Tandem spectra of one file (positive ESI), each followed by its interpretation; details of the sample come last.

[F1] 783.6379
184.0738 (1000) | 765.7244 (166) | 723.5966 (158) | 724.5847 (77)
Lipid: SM 40:3;O2 (C45H87N2O6P, [M+H]+). tR 1240 s.
Annotated peaks: 723.5966 = C43H82NO5P+• | 184.0738 = C5H15NO4P+

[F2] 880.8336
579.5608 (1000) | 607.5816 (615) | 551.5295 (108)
The ion is C55H110NO6+. tR 1769 s.

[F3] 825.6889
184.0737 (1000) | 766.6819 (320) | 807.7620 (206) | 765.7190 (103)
Precursor ion composition C48H94N2O6P+; no structure assigned. tR 1365 s.
Annotated peaks: 184.0737 = C5H15NO4P+

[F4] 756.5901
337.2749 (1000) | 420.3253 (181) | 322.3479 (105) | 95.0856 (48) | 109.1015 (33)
The ion is C43H83NO7P+. Likely class: Glycerophospholipids. tR 1394 s.
Annotated peaks: 420.3253 = C22H47NO4P+ | 337.2749 = C21H37O3+ | 322.3479 = C22H44N+ | 95.0856 = C7H11+

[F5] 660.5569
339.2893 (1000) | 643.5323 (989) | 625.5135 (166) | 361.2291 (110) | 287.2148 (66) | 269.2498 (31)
Likely formula C41H70O5 ([M+NH4]+, ion C41H74NO5+). Likely class: Glycerolipids. tR 1335 s.
Annotated peaks: 643.5323 = C41H71O5+ (loss of NH3) | 339.2893 = C21H39O3+

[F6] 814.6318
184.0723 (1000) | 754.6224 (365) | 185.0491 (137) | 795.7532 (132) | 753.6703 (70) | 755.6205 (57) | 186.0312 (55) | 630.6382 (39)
PC 38:2, C46H88NO8P, [M+H]+; phosphatidylcholine by its class-specific fragments. Only the total of carbons and double bonds is known. tR 1323 s.
Annotated peaks: 186.0312 = C7H9NO3P+

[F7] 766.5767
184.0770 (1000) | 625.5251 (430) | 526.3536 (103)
The ion is C44H81NO7P+. Likely class: Glycerophospholipids. tR 1173 s.
Annotated peaks: 184.0770 = C12H10NO+

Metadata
Source: Homo sapiens
MS platform: LTQ Velos ETD
Run details: method: LC-MS/MS lipidomics, positive mode; material: blood plasma
Project: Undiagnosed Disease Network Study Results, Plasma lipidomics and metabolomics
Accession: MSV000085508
